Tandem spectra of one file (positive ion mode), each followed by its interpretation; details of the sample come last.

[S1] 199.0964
81.070 8.7 C6H9+
93.070 23.8 C7H9+
95.050 86.7 C6H7O+
95.086 16.5 C7H11+
96.053 7.8
97.065 39.2 C6H9O+
99.044 30.8 C5H7O2+
99.081 20.3 C6H11O+
107.086 10.2 C8H11+
111.081 19.3 C7H11O+
121.065 12.3 C8H9O+
135.080 39.2
139.075 19.3 C8H11O2+
153.091 20.2 C9H13O2+
163.075 38.5 C10H11O2+
181.086 100.0 C10H13O3+
182.089 13.6
183.138 16.8
Annotation: C10H15O4+; most likely C10H14O4 as [M+H]+. No structure assigned. Confidence 0.84. tR 1.9 min.

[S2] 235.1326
93.070 15.4 C7H9+
95.051 26.3
99.044 100.0 C5H7O2+
107.086 16.6 C8H11+
109.065 41.6 C7H9O+
121.065 17.9 C8H9O+
125.098 17.1
135.082 15.8
149.096 17.3
159.081 20.5 C11H11O+
175.112 15.7 C12H15O+
177.094 21.3
179.106 16.6 C11H15O2+
199.112 44.5 C14H15O+
217.125 20.8
219.105 17.6
219.138 17.6
235.136 21.9 C14H19O3+ (precursor)
Annotation: C14H19O3+; most likely C14H18O3 as [M+H]+. No structure assigned. Confidence 0.90. tR 2.2 min.

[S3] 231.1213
83.086 100.0 C6H11+
93.070 11.4 C7H9+
95.086 10.7 C7H11+
111.081 60.4 C7H11O+
121.065 8.7 C8H9O+
121.101 19.3
129.091 14.2 C7H13O2+
139.075 11.2 C8H11O2+
149.096 12.3
157.086 35.4 C8H13O3+
167.107 12.1 C10H15O2+
175.096 89.0 C8H15O4+
176.100 10.7
184.170 58.8
185.173 18.4
213.112 46.0 C11H17O4+
214.115 8.4
231.122 53.8 C11H19O5+ (precursor)
Annotation: C11H19O5+; most likely C11H18O5 as [M+H]+. No structure assigned. Confidence 0.81. tR 2.3 min.
Possible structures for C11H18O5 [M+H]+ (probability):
  8-(oxiran-2-ylmethoxy)-8-oxooctanoic acid, O=C(O)CCCCCCC(=O)OCC1CO1 (0.23)
  none of these (0.77)

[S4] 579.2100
123.044 6.1 C7H7O2+
127.039 6.5 C6H7O3+
145.065 3.3
167.070 100.0 C9H11O3+
168.074 10.0
173.060 22.1 C11H9O2+
181.049 28.8 C9H9O4+
205.086 7.4 C12H13O3+
233.081 12.6 C13H13O4+
233.116 4.6
235.096 8.6 C13H15O4+
249.112 3.7
387.144 22.9 C21H23O7+
388.147 6.0
401.161 4.2 C22H25O7+
417.154 15.3 C22H25O8+
418.158 4.8
579.207 40.9 C28H35O13+ (precursor)
Annotation: Ion formula C28H35O13+; adduct and structure open. Confidence 1.00. tR 2.3 min.
Possible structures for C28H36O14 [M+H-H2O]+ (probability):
  COc1cc(C2OCC3(OC4OC(CO)C(O)C(O)C4O)C(c4cc(OC)c(O)c(OC)c4)OCC23)cc(OC)c1O (0.15)
  none of these (0.85)

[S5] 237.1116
95.050 15.6 C6H7O+
99.044 12.4 C5H7O2+
109.065 13.5 C7H9O+
123.081 9.7
131.086 19.3 C10H11+
133.101 10.7
151.112 8.6 C10H15O+
159.080 31.1 C11H11O+
174.067 10.4 C11H10O2+•
175.076 9.5 C11H11O2+
177.091 10.2 C11H13O2+
187.075 23.7 C12H11O2+
189.091 34.4 C12H13O2+
191.143 14.6
201.091 13.2 C13H13O2+
219.101 100.0 C13H15O3+
220.105 17.8
237.111 24.6 C13H17O4+ (precursor)
Annotation: Ion formula C13H17O4+; adduct and structure open. Confidence 0.99. tR 2.4 min.

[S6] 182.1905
81.070 1.2 C6H9+
83.086 7.2 C6H11+
93.070 1.5 C7H9+
95.050 2.7
95.086 2.1 C7H11+
97.065 1.6
99.044 2.5
100.112 13.3 C6H14N+
113.964 1.8
119.086 1.2
123.044 3.2
123.081 3.6
125.060 2.3
137.096 2.2
147.080 1.2
155.070 1.2
165.091 3.0
182.190 100.0 C12H24N+ (precursor)
Annotation: Ion formula C12H24N+; adduct and structure open. Confidence 0.98. tR 2.5 min.

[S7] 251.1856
81.070 9.5 C6H9+
85.065 15.0 C5H9O+
93.070 9.6 C7H9+
95.050 10.4 C6H7O+
99.045 20.3 C5H7O2+
105.070 10.7 C8H9+
107.086 11.2 C8H11+
109.065 14.4 C7H9O+
117.091 100.0 C6H13O2+
118.095 9.3
123.081 12.3
175.112 14.3
175.133 12.9 C9H19O3+
211.075 11.7
233.118 10.0
235.075 13.8
235.132 10.9
251.185 15.8 C12H27O5+ (precursor)
Annotation: C12H27O5+; most likely C12H26O5 as [M+H]+. No structure assigned. Confidence 0.98. tR 2.5 min.

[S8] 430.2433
81.070 11.5 C6H9+
84.081 9.1 C5H10N+
99.044 9.8 C5H7O2+
101.024 8.3 C4H5O3+
102.092 9.5 C5H12NO+
103.039 6.0 C4H7O3+
123.117 38.7 C9H15+
127.039 8.6 C6H7O3+
129.055 8.1 C6H9O3+
145.049 15.9 C6H9O4+
151.039 8.5 C8H7O3+
173.081 21.1 C8H13O4+
190.107 5.0 C8H16NO4+
202.107 51.8 C9H16NO4+
203.111 6.5
230.139 100.0 C11H20NO4+
231.142 14.1
430.243 57.8 C21H36NO8+ (precursor)
Annotation: C21H36NO8+; most likely C21H35NO8 as [M+H]+. No structure assigned. Confidence 0.91. tR 2.6 min.
Possible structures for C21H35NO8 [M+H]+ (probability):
  CCOC(=O)CCC(=O)OCCN1C(C)(C)CC(OC(=O)CCC(=O)O)CC1(C)C (in silico) (0.20)
  none of these (0.80)

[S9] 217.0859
111.044 4.0 C6H7O2+
123.082 3.6
124.084 3.9
131.086 6.0 C10H11+
152.079 5.0
155.071 4.4
156.057 28.1 C11H8O+•
157.065 5.1 C11H9O+
159.080 7.9 C11H11O+
173.083 4.5
174.067 6.9 C11H10O2+•
177.091 12.3
184.052 7.2 C12H8O2+•
189.091 14.7 C12H13O2+
191.106 3.6
201.091 6.7
202.062 17.2 C12H10O3+•
217.086 100.0 C13H13O3+ (precursor)
Annotation: Ion formula C13H13O3+; adduct and structure open. Confidence 1.00. tR 2.7 min.

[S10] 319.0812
93.071 5.4
95.050 5.6 C6H7O+
95.087 5.6
97.065 6.0 C6H9O+
99.044 26.1 C5H7O2+
107.049 19.7 C7H7O+
108.054 11.0
109.065 6.1 C7H9O+
123.044 16.7 C7H7O2+
125.060 6.5 C7H9O2+
147.044 18.1 C9H7O2+
165.055 13.9 C9H9O3+
165.093 9.8
167.034 100.0 C8H7O4+
168.040 11.7
183.102 8.5
238.143 11.3
283.154 8.9
Annotation: C16H15O7+; most likely C16H14O7 as [M+H]+. No structure assigned. Confidence 0.97. tR 2.8 min.
Possible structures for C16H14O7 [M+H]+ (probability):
  O=Cc1c(O)cc(O)c2c1OC(c1ccc(O)c(O)c1)C(O)C2 (0.09)
  O=Cc1c(O)cc2c(c1O)CC(O)C(c1ccc(O)c(O)c1)O2 (0.08)
  none of these (0.83)

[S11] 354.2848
95.050 12.1 C6H7O+
97.065 9.0 C6H9O+
99.045 13.5 C5H7O2+
99.081 9.5 C6H11O+
107.086 9.8 C8H11+
109.065 13.2 C7H9O+
111.082 8.5
115.077 9.2
117.091 100.0 C6H13O2+
118.095 9.4
123.081 9.1
135.081 8.2
140.143 8.7
153.093 11.0
175.133 38.2 C9H19O3+
233.175 9.5
309.227 57.8 C15H33O6+
310.230 13.2
Annotation: C17H40NO6+; most likely C17H36O6 as [M+NH4]+. No structure assigned. Confidence 0.90. tR 2.9 min.
Possible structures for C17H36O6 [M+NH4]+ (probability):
  CCOCC(C)OCC(C)OCC(C)OCC(C)OCC(C)O (0.17)
  CCOC(C)COC(C)COC(C)COC(C)COC(C)CO (0.05)
  none of these (0.78)

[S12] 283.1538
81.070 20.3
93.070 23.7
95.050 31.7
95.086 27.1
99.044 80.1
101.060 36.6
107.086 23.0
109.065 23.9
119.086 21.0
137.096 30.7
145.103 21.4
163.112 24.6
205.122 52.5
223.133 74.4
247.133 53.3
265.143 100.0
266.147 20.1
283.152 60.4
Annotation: No confident match or formula. tR 3.0 min.

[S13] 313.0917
81.034 3.6
81.070 6.5 C6H9+
85.029 4.1 C4H5O2+
95.050 3.7
95.086 4.0 C7H11+
97.065 4.1 C6H9O+
99.044 3.8
107.086 4.5 C8H11+
109.065 6.1 C7H9O+
111.044 4.6 C6H7O2+
123.117 7.7
125.060 8.4 C7H9O2+
125.096 6.6
149.060 4.9 C9H9O2+
151.039 100.0 C8H7O3+
152.042 11.1
169.049 8.6 C8H9O4+
267.171 4.0
Annotation: Ion formula C14H17O8+; adduct and structure open. Confidence 0.98. tR 3.2 min.

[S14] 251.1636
81.070 55.9 C6H9+
85.065 91.1 C5H9O+
93.070 69.8 C7H9+
95.086 68.4 C7H11+
99.044 85.5 C5H7O2+
105.070 69.0 C8H9+
107.086 85.7 C8H11+
109.065 62.0 C7H9O+
109.101 65.6 C8H13+
119.086 71.3 C9H11+
123.081 80.3
133.101 88.4
135.080 56.9
135.117 54.4 C10H15+
147.117 54.2 C11H15+
175.112 79.3 C12H15O+
233.153 58.9 C15H21O2+
251.167 100.0 C15H23O3+ (precursor)
Annotation: Level 3: related to the [M+H-H2O]+ ion of 5-hydroxyculmorin, CC1(C)C(O)CCC2(C)C3C(O)CC2(C)C(O)C31, with +O -H2 (+13.9793 Da). Ion formula C15H23O3+. The formula is firmer than the structure. tR 3.2 min.

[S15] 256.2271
81.071 11.6 C6H9+
84.081 6.1 C5H10N+
93.070 2.5 C7H9+
95.086 5.9 C7H11+
99.045 3.2 C5H7O2+
101.060 3.5 C5H9O2+
109.102 3.2 C8H13+
112.076 9.6 C6H10NO+
123.081 2.9
123.117 29.2 C9H15+
124.120 3.0
133.103 2.8
137.098 3.5
140.143 11.5 C9H18N+
141.091 7.9 C8H13O2+
155.109 3.0
181.125 2.8
256.227 100.0 C15H30NO2+ (precursor)
Annotation: Ion formula C15H30NO2+; adduct and structure open. Confidence 1.00. tR 3.4 min.

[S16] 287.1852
81.070 40.6 C6H9+
83.086 42.7 C6H11+
93.070 38.0 C7H9+
95.087 30.0
97.065 29.1 C6H9O+
107.086 34.9 C8H11+
109.103 21.5
111.081 27.7 C7H11O+
121.101 25.5
123.081 13.9
125.096 16.6
133.103 14.9
149.096 13.4
149.132 100.0 C11H17+
159.117 24.8 C12H15+
167.143 43.6 C11H19O+
231.159 83.7 C12H23O4+
232.166 13.7
Annotation: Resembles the [M+H]+ spectrum of Dodecanedioic acid (O=C(O)CCCCCCCCCCC(=O)O, m/z 231.1591); the precursor differs by +C3H4O. Ion C15H27O5+, neutral C15H26O5. The scaffold is a hypothesis. tR 3.7 min.

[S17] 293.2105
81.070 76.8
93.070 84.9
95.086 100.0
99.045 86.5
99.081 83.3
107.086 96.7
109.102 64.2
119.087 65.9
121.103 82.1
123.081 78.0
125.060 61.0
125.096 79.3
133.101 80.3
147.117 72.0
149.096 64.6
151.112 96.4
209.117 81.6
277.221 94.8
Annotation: No annotation. tR 3.8 min.

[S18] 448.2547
81.070 15.0 C6H9+
95.086 17.9 C7H11+
97.102 18.4 C7H13+
99.044 9.9 C5H7O2+
107.086 16.3 C8H11+
123.081 49.0
125.096 38.9
141.091 13.5 C8H13O2+
151.075 14.9 C9H11O2+
155.070 10.9 C8H11O3+
187.097 17.0 C9H15O4+
189.112 35.1 C9H17O4+
227.128 100.0 C12H19O4+
228.131 15.4
243.126 29.2 C15H17NO2+•
245.142 34.9 C15H19NO2+•
413.217 56.5 C21H33O8+
414.220 16.2
Annotation: Ion formula C21H38NO9+; adduct and structure open. Confidence 0.96. tR 3.8 min.

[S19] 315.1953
81.071 9.1
93.070 8.9 C7H9+
95.086 9.2 C7H11+
107.086 6.4 C8H11+
109.065 6.2 C7H9O+
109.102 6.3 C8H13+
145.101 24.1 C11H13+
149.060 15.0 C9H9O2+
157.101 7.6 C12H13+
189.091 9.9 C12H13O2+
195.117 10.3 C15H15+
211.148 6.6 C16H19+
251.179 17.1 C19H23+
269.189 20.0 C19H25O+
283.096 6.8
297.185 32.8 C20H25O2+
298.188 9.4
315.195 100.0 C20H27O3+ (precursor)
Annotation: Ion formula C20H27O3+; adduct and structure open. Likely class: Prenol lipids. Confidence 1.00. tR 3.8 min.

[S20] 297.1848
93.070 7.1 C7H9+
95.086 6.3 C7H11+
107.086 6.9 C8H11+
109.065 4.4 C7H9O+
119.086 4.9 C9H11+
125.096 4.1
131.086 6.1 C10H11+
133.101 4.2
145.101 50.0 C11H13+
146.104 7.2
195.117 14.5 C15H15+
209.133 7.3 C16H17+
236.156 16.6 C18H20+•
237.162 6.9
251.179 22.8 C19H23+
252.183 6.3
282.161 13.4 C19H22O2+•
297.185 100.0 C20H25O2+ (precursor)
Annotation: Ion formula C20H25O2+; adduct and structure open. Confidence 1.00. tR 4.0 min.

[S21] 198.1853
79.055 8.3 C6H7+
81.070 5.0 C6H9+
83.050 1.5 C5H7O+
83.086 14.1 C6H11+
91.055 1.7 C7H7+
93.070 10.4 C7H9+
95.086 1.8 C7H11+
97.102 35.1 C7H13+
98.105 1.8
107.086 19.5 C8H11+
109.101 1.9 C8H13+
111.081 2.5 C7H11O+
125.096 23.6
126.100 1.7
135.080 9.3
140.047 1.5
153.091 2.8
198.185 100.0 C12H24NO+ (precursor)
Annotation: Ion formula C12H24NO+; adduct and structure open. Confidence 0.99. tR 4.0 min.

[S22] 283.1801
95.086 5.3 C7H11+
107.049 85.6 C7H7O+
108.053 7.4
133.065 5.5 C9H9O+
145.101 5.5 C11H13+
147.080 5.7 C10H11O+
182.096 6.1 C13H12N+
183.103 6.2
185.083 5.5
189.127 10.0 C13H17O+
209.107 8.7 C14H13N2+
209.122 4.5
210.128 41.0 C15H16N+
211.131 8.4
224.131 61.0 C15H16N2+•
225.134 12.4
266.178 100.0 C18H22N2+•
267.181 25.0
Annotation: Best formula C18H22N2O as [M+H]+; not identified further. tR 4.0 min.

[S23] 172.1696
81.070 1.7 C6H9+
83.086 2.1 C6H11+
89.072 3.0
95.086 1.7 C7H11+
109.066 1.4
109.101 6.2 C8H13+
116.107 17.3 C6H14NO+
117.112 1.2
122.021 1.2
127.075 7.1
130.159 15.6 C8H20N+
130.968 1.3
131.087 2.6
131.164 1.8
145.103 2.0
148.977 3.3
150.016 2.6
172.169 100.0 C10H22NO+ (precursor)
Annotation: C10H22NO+; most likely C10H21NO as [M+H]+. No structure assigned. Confidence 0.98. tR 4.2 min.

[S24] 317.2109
81.070 13.8 C6H9+
93.070 22.6 C7H9+
95.086 21.6 C7H11+
99.045 11.5 C5H7O2+
107.086 19.5 C8H11+
109.101 15.5 C8H13+
111.081 11.1 C7H11O+
119.086 11.9 C9H11+
121.103 12.2
123.117 15.3 C9H15+
125.096 18.4
145.101 10.9 C11H13+
149.096 17.2
215.143 13.4 C15H19O+
253.195 12.8 C19H25+
271.205 32.4 C19H27O+
299.206 14.3
317.210 100.0 C20H29O3+ (precursor)
Annotation: Ion formula probably C20H29O3+. Confidence 0.77. tR 4.2 min.

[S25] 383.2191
81.070 15.4 C6H9+
83.087 11.4
95.086 39.8 C7H11+
99.044 10.8 C5H7O2+
107.086 10.2 C8H11+
109.101 17.2 C8H13+
157.101 43.9 C12H13+
169.101 16.0 C13H13+
171.117 31.7 C13H15+
181.104 13.0
183.120 17.1
195.117 100.0 C15H15+
196.120 18.5
197.133 11.7 C15H17+
209.133 25.5 C16H17+
223.149 21.3 C17H19+
265.195 47.1 C20H25+
266.198 14.1
Annotation: Ion formula C22H32NaO4+; adduct and structure open. This ion alone may not settle the call. Confidence 0.90. tR 4.2 min.

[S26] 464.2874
81.071 20.9 C6H9+
97.102 29.8 C7H13+
99.045 18.5 C5H7O2+
107.086 25.1 C8H11+
121.101 24.0
125.096 52.6
133.065 21.7 C9H9O+
135.081 18.4
139.112 31.4 C9H15O+
189.112 46.8 C9H17O4+
203.131 35.4 C13H17NO+•
227.128 50.0 C12H19O4+
241.143 49.6 C13H21O4+
245.138 100.0 C12H21O5+
249.109 45.8
259.154 57.9 C13H23O5+
411.237 20.0 C22H35O7+
429.249 43.4 C22H37O8+
Annotation: Ion formula C22H42NO9+; adduct and structure open. Confidence 1.00. tR 4.2 min.

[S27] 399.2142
83.085 2.3
97.102 4.9 C7H13+
101.024 2.8
109.101 8.5 C8H13+
125.096 6.5
129.070 2.5
171.080 2.6
185.096 100.0 C13H13O+
186.099 17.2
187.113 4.1 C13H15O+
189.112 5.3 C9H17O4+
197.096 2.3
199.112 5.8 C14H15O+
211.112 3.0
227.128 3.7
239.179 2.8
281.190 11.8 C20H25O+
282.193 3.2
Annotation: Ion formula C24H31O5+; adduct and structure open. Confidence 0.97. tR 4.3 min.

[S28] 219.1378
81.070 3.3 C6H9+
93.070 2.2 C7H9+
107.086 3.0 C8H11+
109.065 3.1 C7H9O+
119.087 3.4
121.066 2.2
121.101 2.4
131.086 2.7 C10H11+
133.103 2.7
135.082 3.2
145.103 2.3
159.117 2.0 C12H15+
161.133 2.4 C12H17+
163.075 14.7 C10H11O2+
173.135 3.3
177.127 2.5 C12H17O+
191.143 2.7 C13H19O+
219.138 100.0 C14H19O2+ (precursor)
Annotation: Ion formula C14H19O2+; adduct and structure open. Confidence 0.99. tR 4.4 min.

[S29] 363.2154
81.071 29.2 C6H9+
93.070 30.0 C7H9+
95.086 38.5 C7H11+
107.086 35.5 C8H11+
109.065 27.7 C7H9O+
109.103 32.3
119.087 23.8
121.103 29.5
123.081 43.5
133.101 25.6
135.080 81.4
135.117 38.5 C10H15+
145.101 25.0 C11H13+
149.096 71.6
163.112 23.4 C11H15O+
227.180 42.0 C17H23+
245.190 100.0 C17H25O+
363.215 77.4 C21H31O5+ (precursor)
Annotation: C21H31O5+; most likely C21H30O5 as [M+H]+. No structure assigned. Confidence 0.97. tR 4.5 min.
Possible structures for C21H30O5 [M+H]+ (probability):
  CC1(COC(=O)CCC(=O)O)CCCC2(C)C3CCC(=O)C=C3CCC12 (0.18)
  C=CC1CCC23CCC(=O)C2C(C(C)CC3)C(OC(=O)COC(C)=O)C1 (0.06)
  none of these (0.76)

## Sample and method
Listed for the study as a whole: Homo sapiens, environmental samples
MS platform: Orbitrap (Q-Exactive)
Preparation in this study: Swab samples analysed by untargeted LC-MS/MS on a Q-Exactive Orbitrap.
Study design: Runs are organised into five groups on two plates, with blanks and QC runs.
Material: swab
